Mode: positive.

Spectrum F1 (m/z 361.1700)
**high (above 20% of base peak)** 70.0291 [C3H4NO+] 86.0966 [C5H12N+] 115.0503 [C4H7N2O2+] 157.0611 [C6H9N2O3+] 166.0865 [C9H12NO2+] 184.0970 [C9H14NO3+] 185.0560 [C7H9N2O4+] 230.0774 [C8H12N3O5+]
**mid (5-20%)** 138.0914 [C8H12NO+] 185.1003
What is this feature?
C14H25N4O7+; most likely C14H24N4O7 as [M+H]+. No structure assigned. (p = 0.98). Retention time: 42 s.

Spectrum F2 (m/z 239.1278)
**high (above 20% of base peak)** 57.0704 [C4H9+] 69.0703 [C5H9+] 71.0859 [C5H11+] 81.0701 [C6H9+] 83.0857 [C6H11+] 95.0856 [C7H11+] 109.1014 [C8H13+] 134.0966 193.1227 [C12H17O2+ loss of CH2O2] 221.1173 [C13H17O3+ loss of H2O]
Which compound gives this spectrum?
C13H19O4+; most likely C13H18O4 as [M+H]+. No structure assigned. (p = 0.81). Retention time: 21 s.

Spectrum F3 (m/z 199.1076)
**high (above 20% of base peak)** 97.0649 [C6H9O+] 125.0234 [C6H5O3+ loss of C3H10N2] 125.0598 [C7H9O2+ loss of C2H6N2O] 128.1071 [C7H14NO+ loss of C2HNO2] 140.0706 [C7H10NO2+ loss of C2H5NO] 157.0973 [C7H13N2O2+ loss of C2H2O] 163.0868 [C9H11N2O+ loss of 2 H2O] 181.0977 [C9H13N2O2+ loss of H2O] 199.1076 [C9H15N2O3+ (precursor)]
**mid (5-20%)** 182.0810 [C9H12NO3+ loss of NH3]
Identity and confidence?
C9H15N2O3+; most likely C9H14N2O3 as [M+H]+. No structure assigned. (p = 0.73). Retention time: 33 s.

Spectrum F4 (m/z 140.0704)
**high (above 20% of base peak)** 81.0211 [C4H3NO+•] 81.0701 [C6H9+ loss of CHNO2] 95.0129 [C5H3O2+ loss of C2H7N] 95.0492 [C6H7O+ loss of CH3NO] 95.0856 97.0649 [C6H9O+ loss of HNCO] 111.0441 [C6H7O2+ loss of CH3N] 112.0758 [C6H10NO+ loss of CO] 122.0601 [C7H8NO+ loss of H2O] 140.0704 [C7H10NO2+ (precursor)]
Which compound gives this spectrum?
The ion is C7H10NO2+. (p = 0.98). Retention time: 25 s.

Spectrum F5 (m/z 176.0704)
**high (above 20% of base peak)** 130.0652 [C9H8N+ loss of CH2O2]
**mid (5-20%)** 134.0713 135.0792 176.0704 [C10H10NO2+ (precursor)]
**low (below 5%)** 82.0529 94.0527 108.0683 131.0685 145.0288
Which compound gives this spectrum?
C10H10NO2+; most likely C10H9NO2 as [M+H]+. No structure assigned. (p = 1.00). Retention time: 28 s.
Chance of each structure for C10H9NO2 [M+H]+: 0.44 Indole-3-acetic acid, O=C(O)Cc1c[nH]c2ccccc12; 0.56 other

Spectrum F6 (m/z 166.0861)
**high (above 20% of base peak)** 84.9599 120.0809 [C8H10N+ loss of CH2O2] 166.0864 [C9H12NO2+ (precursor)]
**mid (5-20%)** 95.0129 [C5H3O2+ loss of C4H9N] 96.0445 [C5H6NO+ loss of C4H6O] 102.9703 120.9809 149.0600 [C9H9O2+ loss of NH3]
**low (below 5%)** 123.0443 [C7H7O2+ loss of C2H5N] 142.9671
Which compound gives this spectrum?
C9H12NO2+; most likely C9H11NO2 as [M+H]+. No structure assigned. (p = 0.95). Retention time: 39 s.
Chance of each structure for C9H11NO2 [M+H]+: 0.41 Phenylalanine, NC(Cc1ccccc1)C(=O)O; 0.59 other

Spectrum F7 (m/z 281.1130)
**high (above 20% of base peak)** 107.0492 [C7H7O+] 130.0500 [C5H8NO3+]
**mid (5-20%)** 83.0606 [C4H7N2+] 84.0446 [C4H6NO+] 129.0659 [C5H9N2O2+] 147.0766 [C5H11N2O3+] 152.0708 [C8H10NO2+]
**low (below 5%)** 101.0711 [C4H9N2O+] 120.0809
Annotation?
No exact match. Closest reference: a known compound, NC(=O)CCC(NC(=O)CCc1ccccc1)C(=O)O ([M+H]+ 279.1339), shifted by +1.9793 (+O -CH2). Formula C13H16N2O5, [M+H]+. Retention time: 44 s.

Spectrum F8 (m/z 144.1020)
**high (above 20% of base peak)** 126.0914 [C7H12NO+ loss of H2O] 144.1020 [C7H14NO2+ (precursor)]
**mid (5-20%)** 69.0339 [C4H5O+ loss of C3H9NO] 84.9598
**low (below 5%)** 98.0601 98.0965 [C6H12N+ loss of CH2O2] 102.9703 122.0193 127.0948
Identity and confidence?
The ion is C7H14NO2+. Possibly formed in the source. (p = 1.00). Retention time: 35 s.

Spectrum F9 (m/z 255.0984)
**high (above 20% of base peak)** 84.0446 [C4H6NO+] 109.0285 [C6H5O2+] 130.0500 [C5H8NO3+] 148.1122 [C10H14N+] 150.0916 [C9H12NO+] 175.1232
**mid (5-20%)** 81.0338 [C5H5O+] 84.0810 [C5H10N+] 126.0551 [C6H8NO2+] 213.1237
Identity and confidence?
The ion is C11H15N2O5+. Likely class: Carboxylic acids and derivatives. (p = 1.00). Retention time: 44 s.

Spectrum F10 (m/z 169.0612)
**high (above 20% of base peak)** 94.0289 [C5H4NO+ loss of C2H5NO2] 95.0129 [C5H3O2+ loss of C2H6N2O]
**mid (5-20%)** 124.0394 [C6H6NO2+ loss of CH3NO]
**low (below 5%)** 100.0758
What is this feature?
C7H9N2O3+; most likely C7H8N2O3 as [M+H]+. No structure assigned. (p = 0.88). Retention time: 43 s.

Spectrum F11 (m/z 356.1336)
**high (above 20% of base peak)** 121.0649 [C8H9O+] 138.0915 [C8H12NO+] 180.1020 [C10H14NO2+]
**mid (5-20%)** 85.0286 [C4H5O2+] 116.0706 [C5H10NO2+] 136.0619 164.0706 [C9H10NO2+] 180.0667 181.0473 183.1129
Identity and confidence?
C16H22NO8+; most likely C16H21NO8 as [M+H]+. No structure assigned. (p = 0.95). Retention time: 43 s.
Chance of each structure for C16H21NO8 [M+H]+: 0.21 CC(=O)NCCc1ccc(OC2OC(C(=O)O)C(O)C(O)C2O)cc1 (in silico); 0.79 other

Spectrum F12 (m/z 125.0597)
**high (above 20% of base peak)** 55.0548 [C4H7+ loss of C3H2O2] 69.0702 [C5H9+ loss of C2O2] 79.0545 [C6H7+ loss of CH2O2] 83.0561 107.0492 [C7H7O+ loss of H2O] 125.0598 [C7H9O2+ (precursor)]
**mid (5-20%)** 82.0527 97.0649 [C6H9O+ loss of CO] 110.0363 [C6H6O2+•] 111.0442 [C6H7O2+ loss of CH2]
Identity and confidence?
C7H9O2+; most likely C7H8O2 as [M+H]+. No structure assigned. (p = 0.92). Retention time: 15 s.
Chance of each structure for C7H8O2 [M+H]+: 0.11 Methylhydroquinone, Cc1cc(O)ccc1O; 0.11 Guaiacol, COc1ccccc1O; 0.07 Gastrodigenin, OCc1ccc(O)cc1; 0.07 3-methylcatechol, Cc1cccc(O)c1O; 0.07 4-Methylcatechol, Cc1ccc(O)c(O)c1; 0.57 other

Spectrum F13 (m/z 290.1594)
**high (above 20% of base peak)** 60.0813 [C3H10N+] 85.0285 [C4H5O2+] 101.0597 [C5H9O2+] 129.0546 [C6H9O3+] 231.0864 [C10H15O6+ loss of C3H9N] 290.1594 [C13H24NO6+ (precursor)]
**mid (5-20%)** 103.0390 [C4H7O3+] 111.0441 [C6H7O2+] 144.1020 [C7H14NO2+] 213.0758 [C10H13O5+ loss of C3H11NO]
Best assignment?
CAR 6:1;O2, C13H23NO6, [M+H]+ (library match). Only the carbons, unsaturation and extra oxygens of the chain are known. Retention time: 34 s.

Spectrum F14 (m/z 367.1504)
**high (above 20% of base peak)** 144.0808 [C10H10N+] 156.0809 [C11H10N+] 170.0601 [C11H8NO+] 184.0758 [C12H10NO+] 188.0706 [C11H10NO2+] 202.0863 [C12H12NO2+] 229.0973 [C13H13N2O2+] 230.0812 [C13H12NO3+] 247.1076 [C13H15N2O3+] 367.1502 [C17H23N2O7+ (precursor)]
What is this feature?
Formula only (level 4): C17H22N2O7, [M+H]+. Retention time: 34 s.

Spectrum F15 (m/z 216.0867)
**high (above 20% of base peak)** 70.0655 [C4H8N+] 71.0495 [C4H7O+] 76.0396 [C2H6NO2+] 113.0598 [C6H9O2+] 116.0707 [C5H10NO2+] 124.0758 [C7H10NO+ loss of C2H4O4] 152.0706 [C8H10NO2+ loss of CH2O2 + H2O] 170.0813 [C8H12NO3+ loss of CH2O2] 180.0657 [C9H10NO3+ loss of 2 H2O] 198.0761 [C9H12NO4+ loss of H2O]
Identity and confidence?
C9H14NO5+; most likely C9H13NO5 as [M+H]+. No structure assigned. (p = 0.91). Retention time: 40 s.

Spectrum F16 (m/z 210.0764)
**high (above 20% of base peak)** 120.0810 [C8H10N+ loss of C2H2O4] 135.0442 [C8H7O2+ loss of C2H5NO2] 149.0599 [C9H9O2+ loss of CH3NO2] 166.0865 [C9H12NO2+ loss of CO2]
**mid (5-20%)** 70.0291 [C3H4NO+] 70.0655 [C4H8N+] 110.0714 132.0445 [C8H6NO+ loss of C2H6O3] 147.0917 164.0704 [C9H10NO2+ loss of CH2O2]
Which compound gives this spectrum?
C10H12NO4+; most likely C10H11NO4 as [M+H]+. No structure assigned. (p = 0.92). Retention time: 40 s.

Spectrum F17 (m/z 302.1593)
**high (above 20% of base peak)** 60.0813 [C3H10N+] 85.0286 [C4H5O2+] 102.0914 [C5H12NO+] 113.0598 [C6H9O2+] 197.0809 [C10H13O4+] 302.1597 [C14H24NO6+ (precursor)]
**mid (5-20%)** 71.0495 [C4H7O+] 123.1169 [C9H15+] 225.0761 [C11H13O5+ loss of C3H11NO] 243.0863 [C11H15O6+ loss of C3H9N]
Annotation?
CAR 7:2;O2, C14H23NO6, [M+H]+; acylcarnitine by its class-specific fragments. Retention time: 37 s.

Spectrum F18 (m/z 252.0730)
**high (above 20% of base peak)** 136.0620 [C5H6N5+] 137.0460 [C5H5N4O+] 148.1121 162.0776 [C7H8N5+ loss of C2H2O4] 192.0518 [C7H6N5O2+ loss of C2H4O2] 252.0724 [C9H10N5O4+ (precursor)]
**mid (5-20%)** 115.0868 188.0569 [C8H6N5O+ loss of CH2O2 + H2O] 206.0668 [C8H8N5O2+ loss of CH2O2] 234.0618 [C9H8N5O3+ loss of H2O]
Annotation?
C9H10N5O4+; most likely C9H9N5O4 as [M+H]+. No structure assigned. Likely class: Carboxylic acids and derivatives. (p = 0.98). Retention time: 44 s.
Chance of each structure for C9H9N5O4 [M+H]+: 0.45 2-(9H-purin-6-ylamino)butanedioic acid, O=C(O)CC(Nc1ncnc2[nH]cnc12)C(=O)O; 0.03 O=C(O)CC(N=c1ncnc2[nH][nH]cc1-2)C(=O)O (in silico); 0.52 other

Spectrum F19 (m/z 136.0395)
**high (above 20% of base peak)** 80.0497 [C5H6N+ loss of C2O2] 91.0543 108.0445 [C6H6NO+ loss of CO] 136.0394 [C7H6NO2+ (precursor)]
**mid (5-20%)** 126.0550
**low (below 5%)** 56.9653 79.0545 81.0701 109.0648 123.0315
Best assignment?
The ion is C7H6NO2+. (p = 0.98). Retention time: 46 s.

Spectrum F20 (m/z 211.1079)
**high (above 20% of base peak)** 70.0655 [C4H8N+] 116.0707 [C5H10NO2+ loss of C5H5NO] 120.0809 [C8H10N+ loss of C2H5NO3] 121.0285 [C7H5O2+ loss of C3H10N2O] 135.0441 [C8H7O2+ loss of C2H8N2O] 147.0918 [C9H11N2+ loss of CH2O2 + H2O] 165.1026 [C9H13N2O+ loss of CH2O2] 166.0864 [C9H12NO2+ loss of CH3NO] 183.1130 [C9H15N2O2+ loss of CO] 211.1081 [C10H15N2O3+ (precursor)]
Identity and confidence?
C10H15N2O3+; most likely C10H14N2O3 as [M+H]+. No structure assigned. (p = 0.83). Retention time: 47 s.

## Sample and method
Sample origin: Homo sapiens
Acquired on: Q Exactive
Preparation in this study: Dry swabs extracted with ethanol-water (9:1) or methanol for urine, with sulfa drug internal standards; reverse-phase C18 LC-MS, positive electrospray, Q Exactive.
Run details: extract: methanol; material: urine; clinical group: healthy; method: C18 positive ESI, Q Exactive
Data set: Amerindians UrbanizationGradient
MassIVE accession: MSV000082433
